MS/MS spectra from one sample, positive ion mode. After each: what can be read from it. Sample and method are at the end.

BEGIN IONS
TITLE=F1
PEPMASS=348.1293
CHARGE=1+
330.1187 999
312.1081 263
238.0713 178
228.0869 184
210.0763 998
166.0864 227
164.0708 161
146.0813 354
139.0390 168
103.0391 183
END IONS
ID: Composition C14H22NO9+; not identified further. Retention time: 1.2 min.
Assigned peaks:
103.0391 = C4H7O3+
139.0390 = C7H7O3+
146.0813 = C6H12NO3+
164.0708 = C9H10NO2+ (C5H12O7 lost)
166.0864 = C9H12NO2+ (C5H10O7 lost)
210.0763 = C10H12NO4+ (C4H10O5 lost)
228.0869 = C10H14NO5+ (C4H8O4 lost)
238.0713 = C11H12NO5+ (C3H10O4 lost)
312.1081 = C14H18NO7+ (2 H2O lost)
330.1187 = C14H20NO8+ (H2O lost)

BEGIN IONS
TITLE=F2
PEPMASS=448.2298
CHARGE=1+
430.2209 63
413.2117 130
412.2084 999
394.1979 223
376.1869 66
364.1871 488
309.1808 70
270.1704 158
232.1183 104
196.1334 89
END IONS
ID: Ion C19H34N3O9+, likely [M+H]+ of C19H33N3O9; structure open. Retention time: 1.3 min.
Assigned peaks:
196.1334 = C11H18NO2+
232.1183 = C10H18NO5+
270.1704 = C14H24NO4+ (C5H10N2O5 lost)
309.1808 = C16H25N2O4+ (C3H9NO5 lost)
364.1871 = C18H26N3O5+ (CH8O4 lost)
376.1869 = C19H26N3O5+ (H8O4 lost)
394.1979 = C19H28N3O6+ (3 H2O lost)
412.2084 = C19H30N3O7+ (2 H2O lost)

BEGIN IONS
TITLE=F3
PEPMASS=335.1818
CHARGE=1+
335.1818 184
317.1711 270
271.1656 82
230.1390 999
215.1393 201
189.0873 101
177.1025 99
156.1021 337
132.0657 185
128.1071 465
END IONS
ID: Ion C14H27N2O7+, likely [M+H]+ of C14H26N2O7; structure open. Retention time: 1.3 min.
Assigned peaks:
128.1071 = C7H14NO+
132.0657 = C5H10NO3+
156.1021 = C8H14NO2+ (C6H13NO5 lost)
177.1025 = C10H13N2O+ (C4H14O6 lost)
189.0873 = C7H13N2O4+ (C7H14O3 lost)
215.1393 = C10H19N2O3+ (C4H8O4 lost)
230.1390 = C11H20NO4+ (C3H7NO3 lost)
271.1656 = C13H23N2O4+ (CH2O2 + H2O lost)
317.1711 = C14H25N2O6+ (H2O lost)
335.1818 = C14H27N2O7+ (precursor)

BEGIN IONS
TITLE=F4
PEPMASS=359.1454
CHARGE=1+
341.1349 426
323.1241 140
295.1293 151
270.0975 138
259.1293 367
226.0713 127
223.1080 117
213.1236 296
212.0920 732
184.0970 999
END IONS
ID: Ion C15H23N2O8+, likely [M+H]+ of C15H22N2O8; structure open. Retention time: 1.3 min.
Assigned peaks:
184.0970 = C9H14NO3+ (C6H9NO5 lost)
212.0920 = C10H14NO4+ (C5H9NO4 lost)
213.1236 = C10H17N2O3+ (C5H6O5 lost)
223.1080 = C11H15N2O3+ (C4H8O5 lost)
226.0713 = C10H12NO5+ (C5H11NO3 lost)
259.1293 = C11H19N2O5+ (C4H4O3 lost)
270.0975 = C12H16NO6+ (C3H7NO2 lost)
295.1293 = C14H19N2O5+ (CH2O2 + H2O lost)
323.1241 = C15H19N2O6+ (2 H2O lost)
341.1349 = C15H21N2O7+ (H2O lost)

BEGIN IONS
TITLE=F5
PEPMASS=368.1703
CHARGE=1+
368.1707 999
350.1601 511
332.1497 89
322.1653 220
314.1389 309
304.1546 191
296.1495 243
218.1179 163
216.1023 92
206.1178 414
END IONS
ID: Composition C18H26NO7+; not identified further. Retention time: 1.4 min.
Assigned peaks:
206.1178 = C12H16NO2+ (C6H10O5 lost)
216.1023 = C13H14NO2+ (C5H12O5 lost)
218.1179 = C13H16NO2+ (C5H10O5 lost)
296.1495 = C15H22NO5+ (C3H4O2 lost)
304.1546 = C17H22NO4+ (CH2O2 + H2O lost)
314.1389 = C18H20NO4+ (3 H2O lost)
322.1653 = C17H24NO5+ (CH2O2 lost)
332.1497 = C18H22NO5+ (2 H2O lost)
350.1601 = C18H24NO6+ (H2O lost)
368.1707 = C18H26NO7+ (precursor)

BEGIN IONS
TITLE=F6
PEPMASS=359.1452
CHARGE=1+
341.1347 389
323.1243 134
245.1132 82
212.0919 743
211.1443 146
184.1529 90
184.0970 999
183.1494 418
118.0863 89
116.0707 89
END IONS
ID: Ion C15H23N2O8+, likely [M+H]+ of C15H22N2O8; structure open. Likely class: Carboxylic acids and derivatives. Retention time: 1.4 min.
Assigned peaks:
116.0707 = C5H10NO2+
118.0863 = C5H12NO2+
183.1494 = C10H19N2O+ (C5H4O7 lost)
184.0970 = C9H14NO3+ (C6H9NO5 lost)
211.1443 = C11H19N2O2+ (C4H4O6 lost)
212.0919 = C10H14NO4+ (C5H9NO4 lost)
245.1132 = C10H17N2O5+ (C5H6O3 lost)
323.1243 = C15H19N2O6+ (2 H2O lost)
341.1347 = C15H21N2O7+ (H2O lost)

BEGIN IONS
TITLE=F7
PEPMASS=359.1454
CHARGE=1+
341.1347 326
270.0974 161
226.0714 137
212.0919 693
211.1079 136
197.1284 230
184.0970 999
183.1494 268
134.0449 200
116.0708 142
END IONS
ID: Ion C15H23N2O8+, likely [M+H]+ of C15H22N2O8; structure open. Likely class: Carboxylic acids and derivatives. Retention time: 1.5 min.
Assigned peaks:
116.0708 = C5H10NO2+
134.0449 = C4H8NO4+
183.1494 = C10H19N2O+ (C5H4O7 lost)
184.0970 = C9H14NO3+ (C6H9NO5 lost)
197.1284 = C10H17N2O2+ (C5H6O6 lost)
211.1079 = C10H15N2O3+ (C5H8O5 lost)
212.0919 = C10H14NO4+ (C5H9NO4 lost)
226.0714 = C10H12NO5+ (C5H11NO3 lost)
270.0974 = C12H16NO6+ (C3H7NO2 lost)
341.1347 = C15H21N2O7+ (H2O lost)

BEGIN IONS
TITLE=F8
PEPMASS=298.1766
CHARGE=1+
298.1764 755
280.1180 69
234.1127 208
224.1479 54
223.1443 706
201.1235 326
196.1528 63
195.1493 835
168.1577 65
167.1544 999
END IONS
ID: Ion formula probably C14H24N3O4+. Retention time: 1.5 min.
Assigned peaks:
167.1544 = C10H19N2+ (C4H5NO4 lost)
195.1493 = C11H19N2O+ (C3H5NO3 lost)
201.1235 = C9H17N2O3+ (C5H7NO lost)
223.1443 = C12H19N2O2+ (C2H5NO2 lost)
234.1127 = C13H16NO3+ (CH8N2O lost)
298.1764 = C14H24N3O4+ (precursor)

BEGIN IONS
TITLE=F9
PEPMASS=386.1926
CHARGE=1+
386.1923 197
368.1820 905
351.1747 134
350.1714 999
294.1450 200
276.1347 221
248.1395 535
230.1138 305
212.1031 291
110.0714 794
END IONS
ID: Ion C17H28N3O7+, likely [M+H]+ of C17H27N3O7; structure open. Retention time: 1.6 min.
Assigned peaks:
110.0714 = C5H8N3+
212.1031 = C9H14N3O3+ (C8H14O4 lost)
230.1138 = C9H16N3O4+ (C8H12O3 lost)
248.1395 = C13H18N3O2+ (C4H10O5 lost)
276.1347 = C14H18N3O3+ (C3H10O4 lost)
294.1450 = C14H20N3O4+ (C3H8O3 lost)
350.1714 = C17H24N3O5+ (2 H2O lost)
368.1820 = C17H26N3O6+ (H2O lost)
386.1923 = C17H28N3O7+ (precursor)

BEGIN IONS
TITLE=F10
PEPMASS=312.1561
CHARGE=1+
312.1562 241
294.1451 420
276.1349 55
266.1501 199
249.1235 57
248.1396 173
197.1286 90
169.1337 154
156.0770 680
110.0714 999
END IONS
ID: Level 3: related to the [M+H]+ ion of 3-hydroxybutyroyl histidine, CC(O)CC(=O)NC(Cc1c[nH]cn1)C(=O)O, with +C4H6O (+70.0419 Da). Ion C14H22N3O5+, neutral C14H21N3O5. The scaffold is a hypothesis. Retention time: 1.7 min.
Assigned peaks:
110.0714 = C5H8N3+
156.0770 = C6H10N3O2+ (C8H12O3 lost)
248.1396 = C13H18N3O2+ (CH2O2 + H2O lost)
266.1501 = C13H20N3O3+ (CH2O2 lost)
276.1349 = C14H18N3O3+ (2 H2O lost)
294.1451 = C14H20N3O4+ (H2O lost)
312.1562 = C14H22N3O5+ (precursor)

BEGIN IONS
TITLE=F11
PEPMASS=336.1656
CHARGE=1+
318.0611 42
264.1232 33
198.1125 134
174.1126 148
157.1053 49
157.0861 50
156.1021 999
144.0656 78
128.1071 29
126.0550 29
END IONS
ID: Composition C14H26NO8+; not identified further. Retention time: 1.7 min.
Assigned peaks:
144.0656 = C6H10NO3+ (C8H16O5 lost)
156.1021 = C8H14NO2+ (C6H12O6 lost)
157.0861 = C8H13O3+ (C6H13NO5 lost)
174.1126 = C8H16NO3+ (C6H10O5 lost)
198.1125 = C10H16NO3+ (C4H10O5 lost)

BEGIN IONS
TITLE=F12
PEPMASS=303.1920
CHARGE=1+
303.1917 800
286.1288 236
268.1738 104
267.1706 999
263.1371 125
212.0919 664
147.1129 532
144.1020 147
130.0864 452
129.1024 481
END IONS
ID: Ion C14H27N2O5+, likely [M+H]+ of C14H26N2O5; structure open. Likely class: Carboxylic acids and derivatives. Retention time: 1.7 min.
Assigned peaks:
129.1024 = C6H13N2O+ (C8H14O4 lost)
130.0864 = C6H12NO2+ (C8H15NO3 lost)
144.1020 = C7H14NO2+ (C7H13NO3 lost)
147.1129 = C6H15N2O2+ (C8H12O3 lost)
267.1706 = C14H23N2O3+ (2 H2O lost)
303.1917 = C14H27N2O5+ (precursor)

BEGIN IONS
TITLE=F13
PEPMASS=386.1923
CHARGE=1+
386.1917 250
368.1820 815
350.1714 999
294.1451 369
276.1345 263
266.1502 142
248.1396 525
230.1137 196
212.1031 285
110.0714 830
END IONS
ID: Composition C17H28N3O7+; not identified further. Retention time: 1.7 min.
Assigned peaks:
110.0714 = C5H8N3+
212.1031 = C9H14N3O3+ (C8H14O4 lost)
230.1137 = C9H16N3O4+ (C8H12O3 lost)
248.1396 = C13H18N3O2+ (C4H10O5 lost)
266.1502 = C13H20N3O3+ (C4H8O4 lost)
276.1345 = C14H18N3O3+ (C3H10O4 lost)
294.1451 = C14H20N3O4+ (C3H8O3 lost)
350.1714 = C17H24N3O5+ (2 H2O lost)
368.1820 = C17H26N3O6+ (H2O lost)
386.1917 = C17H28N3O7+ (precursor)

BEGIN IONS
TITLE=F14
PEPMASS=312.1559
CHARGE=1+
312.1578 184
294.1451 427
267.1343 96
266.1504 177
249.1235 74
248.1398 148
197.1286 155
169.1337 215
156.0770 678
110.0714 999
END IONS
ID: Ion C14H22N3O5+, likely [M+H]+ of C14H21N3O5; structure open. Likely class: Carboxylic acids and derivatives. Retention time: 1.7 min.
Assigned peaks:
110.0714 = C5H8N3+
156.0770 = C6H10N3O2+ (C8H12O3 lost)
169.1337 = C9H17N2O+ (C5H5NO4 lost)
197.1286 = C10H17N2O2+ (C4H5NO3 lost)
248.1398 = C13H18N3O2+ (CH2O2 + H2O lost)
249.1235 = C13H17N2O3+ (CH5NO2 lost)
266.1504 = C13H20N3O3+ (CH2O2 lost)
267.1343 = C13H19N2O4+ (CH3NO lost)
294.1451 = C14H20N3O4+ (H2O lost)
312.1578 = C14H22N3O5+ (precursor)

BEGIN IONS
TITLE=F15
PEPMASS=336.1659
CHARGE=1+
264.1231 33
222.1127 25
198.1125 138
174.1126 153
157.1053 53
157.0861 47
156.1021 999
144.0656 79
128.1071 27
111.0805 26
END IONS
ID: Composition C14H26NO8+; not identified further. Retention time: 1.8 min.
Assigned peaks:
144.0656 = C6H10NO3+ (C8H16O5 lost)
156.1021 = C8H14NO2+ (C6H12O6 lost)
157.0861 = C8H13O3+ (C6H13NO5 lost)
174.1126 = C8H16NO3+ (C6H10O5 lost)
198.1125 = C10H16NO3+ (C4H10O5 lost)

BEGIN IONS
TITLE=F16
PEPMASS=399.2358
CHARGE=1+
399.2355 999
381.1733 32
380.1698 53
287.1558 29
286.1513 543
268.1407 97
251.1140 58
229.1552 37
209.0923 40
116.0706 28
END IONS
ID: Ion C17H31N6O5+, likely [M+H]+ of C17H30N6O5; structure open. Retention time: 1.8 min.
Assigned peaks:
116.0706 = C5H10NO2+
209.0923 = C10H13N2O3+ (C7H18N4O2 lost)
229.1552 = C11H21N2O3+ (C6H10N4O2 lost)
251.1140 = C11H15N4O3+ (C6H16N2O2 lost)
268.1407 = C11H18N5O3+ (C6H13NO2 lost)
286.1513 = C11H20N5O4+ (C6H11NO lost)
399.2355 = C17H31N6O5+ (precursor)

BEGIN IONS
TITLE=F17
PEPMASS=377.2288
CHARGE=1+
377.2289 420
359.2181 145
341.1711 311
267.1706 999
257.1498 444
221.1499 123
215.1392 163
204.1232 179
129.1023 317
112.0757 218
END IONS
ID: Ion C17H33N2O7+, likely [M+H]+ of C17H32N2O7; structure open. Retention time: 1.8 min.
Assigned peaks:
112.0757 = C6H10NO+
129.1023 = C6H13N2O+
204.1232 = C9H18NO4+ (C8H15NO3 lost)
215.1392 = C10H19N2O3+ (C7H14O4 lost)
221.1499 = C9H21N2O4+ (C8H12O3 lost)
257.1498 = C12H21N2O4+ (C5H12O3 lost)
267.1706 = C14H23N2O3+ (C3H10O4 lost)
359.2181 = C17H31N2O6+ (H2O lost)
377.2289 = C17H33N2O7+ (precursor)

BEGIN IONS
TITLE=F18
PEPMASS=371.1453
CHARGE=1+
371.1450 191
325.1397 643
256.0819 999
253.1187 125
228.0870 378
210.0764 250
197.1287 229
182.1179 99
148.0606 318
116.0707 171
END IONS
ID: Ion C16H23N2O8+, likely [M+H]+ of C16H22N2O8; structure open. Likely class: Carboxylic acids and derivatives. Retention time: 1.9 min.
Assigned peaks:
116.0707 = C5H10NO2+
148.0606 = C5H10NO4+
182.1179 = C10H16NO2+ (C6H7NO6 lost)
197.1287 = C10H17N2O2+ (C6H6O6 lost)
210.0764 = C10H12NO4+ (C6H11NO4 lost)
228.0870 = C10H14NO5+ (C6H9NO3 lost)
253.1187 = C12H17N2O4+ (C4H6O4 lost)
256.0819 = C11H14NO6+ (C5H9NO2 lost)
325.1397 = C15H21N2O6+ (CH2O2 lost)
371.1450 = C16H23N2O8+ (precursor)

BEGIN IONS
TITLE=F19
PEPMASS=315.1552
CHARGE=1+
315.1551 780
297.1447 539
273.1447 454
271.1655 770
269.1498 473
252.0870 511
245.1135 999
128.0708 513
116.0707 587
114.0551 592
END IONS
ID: Composition C14H23N2O6+; not identified further. Retention time: 1.9 min.
Assigned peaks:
114.0551 = C5H8NO2+
116.0707 = C5H10NO2+ (C9H13NO4 lost)
128.0708 = C6H10NO2+ (C8H13NO4 lost)
245.1135 = C10H17N2O5+ (C4H6O lost)
252.0870 = C12H14NO5+ (C2H9NO lost)
269.1498 = C13H21N2O4+ (CH2O2 lost)
271.1655 = C13H23N2O4+ (CO2 lost)
273.1447 = C12H21N2O5+ (C2H2O lost)
297.1447 = C14H21N2O5+ (H2O lost)
315.1551 = C14H23N2O6+ (precursor)

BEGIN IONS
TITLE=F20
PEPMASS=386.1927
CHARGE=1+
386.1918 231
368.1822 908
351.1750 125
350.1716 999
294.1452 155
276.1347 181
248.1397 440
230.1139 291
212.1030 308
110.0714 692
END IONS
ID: Ion C17H28N3O7+, likely [M+H]+ of C17H27N3O7; structure open. Retention time: 2.0 min.
Assigned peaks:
110.0714 = C5H8N3+
212.1030 = C9H14N3O3+ (C8H14O4 lost)
230.1139 = C9H16N3O4+ (C8H12O3 lost)
248.1397 = C13H18N3O2+ (C4H10O5 lost)
276.1347 = C14H18N3O3+ (C3H10O4 lost)
294.1452 = C14H20N3O4+ (C3H8O3 lost)
350.1716 = C17H24N3O5+ (2 H2O lost)
368.1822 = C17H26N3O6+ (H2O lost)
386.1918 = C17H28N3O7+ (precursor)

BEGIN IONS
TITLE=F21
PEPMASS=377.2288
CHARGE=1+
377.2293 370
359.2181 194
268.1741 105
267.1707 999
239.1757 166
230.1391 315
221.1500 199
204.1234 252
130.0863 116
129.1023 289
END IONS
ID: Ion C17H33N2O7+, likely [M+H]+ of C17H32N2O7; structure open. Retention time: 2.0 min.
Assigned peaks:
129.1023 = C6H13N2O+
130.0863 = C6H12NO2+
204.1234 = C9H18NO4+ (C8H15NO3 lost)
221.1500 = C9H21N2O4+ (C8H12O3 lost)
230.1391 = C11H20NO4+ (C6H13NO3 lost)
239.1757 = C13H23N2O2+ (C4H10O5 lost)
267.1707 = C14H23N2O3+ (C3H10O4 lost)
359.2181 = C17H31N2O6+ (H2O lost)
377.2293 = C17H33N2O7+ (precursor)

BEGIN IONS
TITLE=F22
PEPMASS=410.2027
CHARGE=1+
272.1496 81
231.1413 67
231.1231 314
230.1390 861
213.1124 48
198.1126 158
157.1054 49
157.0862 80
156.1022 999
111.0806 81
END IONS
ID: Formula only (level 4): ion C17H32NO10+; adduct uncertain. Retention time: 2.0 min.
Assigned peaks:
111.0806 = C7H11O+
156.1022 = C8H14NO2+
157.0862 = C8H13O3+
198.1126 = C10H16NO3+
213.1124 = C11H17O4+ (C6H15NO6 lost)
230.1390 = C11H20NO4+ (C6H12O6 lost)
231.1231 = C11H19O5+ (C6H13NO5 lost)
272.1496 = C13H22NO5+ (C4H10O5 lost)

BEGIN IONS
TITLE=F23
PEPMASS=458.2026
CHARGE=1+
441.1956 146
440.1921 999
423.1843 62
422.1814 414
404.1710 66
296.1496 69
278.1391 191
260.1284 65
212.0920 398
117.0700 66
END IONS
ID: Level 4: C21H31NO10 | [M+H]+. Retention time: 2.3 min.
Assigned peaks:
117.0700 = C9H9+
212.0920 = C10H14NO4+
260.1284 = C15H18NO3+ (C6H14O7 lost)
278.1391 = C15H20NO4+ (C6H12O6 lost)
296.1496 = C15H22NO5+ (C6H10O5 lost)
404.1710 = C21H26NO7+ (3 H2O lost)
422.1814 = C21H28NO8+ (2 H2O lost)
440.1921 = C21H30NO9+ (H2O lost)

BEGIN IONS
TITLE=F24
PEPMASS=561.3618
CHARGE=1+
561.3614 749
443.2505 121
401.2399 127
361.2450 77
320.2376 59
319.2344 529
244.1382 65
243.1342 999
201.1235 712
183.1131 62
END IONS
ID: Putatively deferoxamine (C25H48N6O8, [M+H]+): C(=O)(CCC(=O)NCCCCCN(O)C(C)=O)N(O)CCCCCNC(=O)CCC(=O)N(O)CCCCCN. Belongs to Organic acids and derivatives > Carboxylic acids and derivatives. Retention time: 2.3 min.
Assigned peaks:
183.1131 = C9H15N2O2+
201.1235 = C9H17N2O3+
243.1342 = C11H19N2O4+ from *C(=O)CCC(=O)NCCCCCN(O)C(C)=O
319.2344 = C14H31N4O4+ from *N(O)CCCCCNC(=O)CCC(=O)N(O)CCCCCN
361.2450 = C16H33N4O5+
401.2399 = C18H33N4O6+ (C7H16N2O2 lost)
443.2505 = C20H35N4O7+ (C5H14N2O lost)
561.3614 = C25H49N6O8+ (precursor)

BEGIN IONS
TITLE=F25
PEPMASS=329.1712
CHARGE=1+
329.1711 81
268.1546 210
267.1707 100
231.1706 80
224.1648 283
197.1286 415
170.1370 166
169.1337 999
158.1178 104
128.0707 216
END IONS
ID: Composition C15H25N2O6+; not identified further. Retention time: 2.3 min.
Assigned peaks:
128.0707 = C6H10NO2+
158.1178 = C8H16NO2+ (C7H9NO4 lost)
169.1337 = C9H17N2O+ (C6H8O5 lost)
197.1286 = C10H17N2O2+ (C5H8O4 lost)
224.1648 = C13H22NO2+ (C2H3NO4 lost)
231.1706 = C11H23N2O3+ (C4H2O3 lost)
267.1707 = C14H23N2O3+ (CH2O3 lost)
268.1546 = C14H22NO4+ (CH3NO2 lost)
329.1711 = C15H25N2O6+ (precursor)

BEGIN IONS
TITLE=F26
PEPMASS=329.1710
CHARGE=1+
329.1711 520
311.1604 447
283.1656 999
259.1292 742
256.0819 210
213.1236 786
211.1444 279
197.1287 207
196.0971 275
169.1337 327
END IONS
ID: Ion C15H25N2O6+, likely [M+H]+ of C15H24N2O6; structure open. Retention time: 2.4 min.
Assigned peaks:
169.1337 = C9H17N2O+ (C6H8O5 lost)
196.0971 = C10H14NO3+ (C5H11NO3 lost)
197.1287 = C10H17N2O2+ (C5H8O4 lost)
211.1444 = C11H19N2O2+ (C4H6O4 lost)
213.1236 = C10H17N2O3+ (C5H8O3 lost)
256.0819 = C11H14NO6+ (C4H11N lost)
259.1292 = C11H19N2O5+ (C4H6O lost)
283.1656 = C14H23N2O4+ (CH2O2 lost)
311.1604 = C15H23N2O5+ (H2O lost)
329.1711 = C15H25N2O6+ (precursor)

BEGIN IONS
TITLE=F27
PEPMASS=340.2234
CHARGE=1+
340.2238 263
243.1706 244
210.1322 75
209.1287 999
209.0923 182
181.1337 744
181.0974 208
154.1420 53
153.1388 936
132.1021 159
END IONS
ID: Ion C17H30N3O4+, likely [M+H]+ of C17H29N3O4; structure open. Retention time: 2.4 min.
Assigned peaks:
132.1021 = C6H14NO2+
153.1388 = C9H17N2+ (C8H13NO4 lost)
181.0974 = C9H13N2O2+ (C8H17NO2 lost)
181.1337 = C10H17N2O+ (C7H13NO3 lost)
209.0923 = C10H13N2O3+ (C7H17NO lost)
209.1287 = C11H17N2O2+ (C6H13NO2 lost)
243.1706 = C12H23N2O3+ (C5H7NO lost)
340.2238 = C17H30N3O4+ (precursor)

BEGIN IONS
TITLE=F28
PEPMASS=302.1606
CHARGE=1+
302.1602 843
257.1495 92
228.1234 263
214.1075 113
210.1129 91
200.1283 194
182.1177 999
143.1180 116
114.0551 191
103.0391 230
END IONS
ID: Composition C14H24NO6+; not identified further. Retention time: 2.5 min.
Assigned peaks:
103.0391 = C4H7O3+ (C10H17NO3 lost)
114.0551 = C5H8NO2+ (C9H16O4 lost)
182.1177 = C10H16NO2+ (C4H8O4 lost)
200.1283 = C10H18NO3+ (C4H6O3 lost)
210.1129 = C11H16NO3+ (C3H8O3 lost)
214.1075 = C10H16NO4+ (C4H8O2 lost)
228.1234 = C11H18NO4+ (C3H6O2 lost)
302.1602 = C14H24NO6+ (precursor)

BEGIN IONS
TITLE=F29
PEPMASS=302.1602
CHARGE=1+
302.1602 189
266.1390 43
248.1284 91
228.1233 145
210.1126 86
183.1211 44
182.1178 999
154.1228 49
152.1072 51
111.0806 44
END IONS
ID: Composition C14H24NO6+; not identified further. Retention time: 2.6 min.
Assigned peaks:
111.0806 = C7H11O+ (C7H13NO5 lost)
152.1072 = C9H14NO+ (C5H10O5 lost)
154.1228 = C9H16NO+ (C5H8O5 lost)
182.1178 = C10H16NO2+ (C4H8O4 lost)
210.1126 = C11H16NO3+ (C3H8O3 lost)
228.1233 = C11H18NO4+ (C3H6O2 lost)
248.1284 = C14H18NO3+ (3 H2O lost)
266.1390 = C14H20NO4+ (2 H2O lost)
302.1602 = C14H24NO6+ (precursor)

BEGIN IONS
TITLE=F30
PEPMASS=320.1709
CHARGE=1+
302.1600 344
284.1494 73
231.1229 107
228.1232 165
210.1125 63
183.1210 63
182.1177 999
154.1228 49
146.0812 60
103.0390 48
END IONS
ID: Ion C14H26NO7+, likely [M+H]+ of C14H25NO7; structure open. Likely class: Carboxylic acids and derivatives. Retention time: 2.6 min.
Assigned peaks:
103.0390 = C4H7O3+
146.0812 = C6H12NO3+ (C8H14O4 lost)
154.1228 = C9H16NO+ (C5H10O6 lost)
182.1177 = C10H16NO2+ (C4H10O5 lost)
210.1125 = C11H16NO3+ (C3H10O4 lost)
228.1232 = C11H18NO4+ (C3H8O3 lost)
231.1229 = C11H19O5+ (C3H7NO2 lost)
284.1494 = C14H22NO5+ (2 H2O lost)
302.1600 = C14H24NO6+ (H2O lost)

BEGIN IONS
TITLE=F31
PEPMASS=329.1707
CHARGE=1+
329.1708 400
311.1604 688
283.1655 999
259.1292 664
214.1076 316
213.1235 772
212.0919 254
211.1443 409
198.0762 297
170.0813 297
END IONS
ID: Ion C15H25N2O6+, likely [M+H]+ of C15H24N2O6; structure open. Likely class: Carboxylic acids and derivatives. Retention time: 2.6 min.
Assigned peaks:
170.0813 = C8H12NO3+ (C7H13NO3 lost)
198.0762 = C9H12NO4+ (C6H13NO2 lost)
211.1443 = C11H19N2O2+ (C4H6O4 lost)
212.0919 = C10H14NO4+ (C5H11NO2 lost)
213.1235 = C10H17N2O3+ (C5H8O3 lost)
214.1076 = C10H16NO4+ (C5H9NO2 lost)
259.1292 = C11H19N2O5+ (C4H6O lost)
283.1655 = C14H23N2O4+ (CH2O2 lost)
311.1604 = C15H23N2O5+ (H2O lost)
329.1708 = C15H25N2O6+ (precursor)

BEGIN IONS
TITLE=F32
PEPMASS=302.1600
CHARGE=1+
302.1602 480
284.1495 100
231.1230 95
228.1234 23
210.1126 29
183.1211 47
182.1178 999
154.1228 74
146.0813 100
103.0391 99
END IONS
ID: Composition C14H24NO6+; not identified further. Retention time: 2.7 min.
Assigned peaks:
103.0391 = C4H7O3+ (C10H17NO3 lost)
146.0813 = C6H12NO3+ (C8H12O3 lost)
154.1228 = C9H16NO+ (C5H8O5 lost)
182.1178 = C10H16NO2+ (C4H8O4 lost)
231.1230 = C11H19O5+ (C3H5NO lost)
284.1495 = C14H22NO5+ (H2O lost)
302.1602 = C14H24NO6+ (precursor)

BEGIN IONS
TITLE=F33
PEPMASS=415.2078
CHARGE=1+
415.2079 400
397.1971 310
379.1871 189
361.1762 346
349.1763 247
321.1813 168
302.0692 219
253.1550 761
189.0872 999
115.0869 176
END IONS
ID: Ion C19H31N2O8+, likely [M+H]+ of C19H30N2O8; structure open. Retention time: 2.7 min.
Assigned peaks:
115.0869 = C5H11N2O+
189.0872 = C7H13N2O4+
253.1550 = C13H21N2O3+ (C6H10O5 lost)
321.1813 = C17H25N2O4+ (C2H6O4 lost)
349.1763 = C18H25N2O5+ (CH6O3 lost)
361.1762 = C19H25N2O5+ (3 H2O lost)
379.1871 = C19H27N2O6+ (2 H2O lost)
397.1971 = C19H29N2O7+ (H2O lost)
415.2079 = C19H31N2O8+ (precursor)

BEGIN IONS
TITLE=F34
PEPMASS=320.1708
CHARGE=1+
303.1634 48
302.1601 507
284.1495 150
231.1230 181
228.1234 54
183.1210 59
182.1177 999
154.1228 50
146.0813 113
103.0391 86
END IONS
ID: Ion C14H26NO7+, likely [M+H]+ of C14H25NO7; structure open. Retention time: 2.7 min.
Assigned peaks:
103.0391 = C4H7O3+
146.0813 = C6H12NO3+ (C8H14O4 lost)
154.1228 = C9H16NO+ (C5H10O6 lost)
182.1177 = C10H16NO2+ (C4H10O5 lost)
228.1234 = C11H18NO4+ (C3H8O3 lost)
231.1230 = C11H19O5+ (C3H7NO2 lost)
284.1495 = C14H22NO5+ (2 H2O lost)
302.1601 = C14H24NO6+ (H2O lost)

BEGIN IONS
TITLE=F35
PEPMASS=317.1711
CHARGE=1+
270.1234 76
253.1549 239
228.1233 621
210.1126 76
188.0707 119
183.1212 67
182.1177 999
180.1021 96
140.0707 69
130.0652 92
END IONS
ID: Ion formula probably C14H25N2O6+. Likely class: Carboxylic acids and derivatives. Retention time: 2.7 min.
Assigned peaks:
130.0652 = C9H8N+ (C5H17NO6 lost)
140.0707 = C7H10NO2+ (C7H15NO4 lost)
180.1021 = C10H14NO2+ (C4H11NO4 lost)
182.1177 = C10H16NO2+ (C4H9NO4 lost)
188.0707 = C11H10NO2+ (C3H15NO4 lost)
210.1126 = C11H16NO3+ (C3H9NO3 lost)
228.1233 = C11H18NO4+ (C3H7NO2 lost)
253.1549 = C13H21N2O3+ (CH2O2 + H2O lost)

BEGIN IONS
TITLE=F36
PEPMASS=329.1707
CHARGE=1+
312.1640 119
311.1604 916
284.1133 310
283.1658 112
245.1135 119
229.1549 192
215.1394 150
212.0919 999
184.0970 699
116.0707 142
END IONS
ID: Ion C15H25N2O6+, likely [M+H]+ of C15H24N2O6; structure open. Likely class: Carboxylic acids and derivatives. Retention time: 2.7 min.
Assigned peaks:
116.0707 = C5H10NO2+
184.0970 = C9H14NO3+ (C6H11NO3 lost)
212.0919 = C10H14NO4+ (C5H11NO2 lost)
215.1394 = C10H19N2O3+ (C5H6O3 lost)
229.1549 = C11H21N2O3+ (C4H4O3 lost)
245.1135 = C10H17N2O5+ (C5H8O lost)
283.1658 = C14H23N2O4+ (CH2O2 lost)
284.1133 = C13H18NO6+ (C2H7N lost)
311.1604 = C15H23N2O5+ (H2O lost)
Structure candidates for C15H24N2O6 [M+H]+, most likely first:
21% CC(C)C(NC(=O)C1CCCN1C(=O)CCCC(=O)O)C(=O)O (in silico)
79% something else

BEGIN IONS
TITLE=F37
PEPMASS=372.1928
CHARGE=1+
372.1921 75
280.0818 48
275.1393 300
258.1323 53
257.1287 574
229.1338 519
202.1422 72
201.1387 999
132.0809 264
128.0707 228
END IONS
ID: Ion C20H26N3O4+, likely [M+H]+ of C20H25N3O4; structure open. Likely class: Carboxylic acids and derivatives. Retention time: 2.7 min.
Assigned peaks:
128.0707 = C6H10NO2+
132.0809 = C9H10N+
201.1387 = C13H17N2+ (C7H9NO4 lost)
229.1338 = C14H17N2O+ (C6H9NO3 lost)
257.1287 = C15H17N2O2+ (C5H9NO2 lost)
275.1393 = C15H19N2O3+ (C5H7NO lost)
372.1921 = C20H26N3O4+ (precursor)

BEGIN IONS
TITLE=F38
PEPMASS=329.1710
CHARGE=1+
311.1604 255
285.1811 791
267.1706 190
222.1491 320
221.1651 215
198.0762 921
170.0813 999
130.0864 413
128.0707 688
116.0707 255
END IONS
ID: Ion C15H25N2O6+, likely [M+H]+ of C15H24N2O6; structure open. Likely class: Carboxylic acids and derivatives. Retention time: 2.8 min.
Assigned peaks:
116.0707 = C5H10NO2+
128.0707 = C6H10NO2+
130.0864 = C6H12NO2+ (C9H13NO4 lost)
170.0813 = C8H12NO3+ (C7H13NO3 lost)
198.0762 = C9H12NO4+ (C6H13NO2 lost)
221.1651 = C13H21N2O+ (C2H4O5 lost)
222.1491 = C13H20NO2+ (C2H5NO4 lost)
267.1706 = C14H23N2O3+ (CH2O3 lost)
285.1811 = C14H25N2O4+ (CO2 lost)
311.1604 = C15H23N2O5+ (H2O lost)

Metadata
Organism or sample type: Actinobacteria bacterium OK006
Instrument: Q Exactive
Preparation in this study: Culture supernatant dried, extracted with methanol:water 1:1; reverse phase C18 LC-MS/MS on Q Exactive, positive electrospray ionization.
Medium: R2A
Material: culture supernatant
Strain: Actinobacteria bacterium OK006
Extract: methanol-water (1:1)
Method: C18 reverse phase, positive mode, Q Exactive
Study: Populus trees 153 microbial isolates
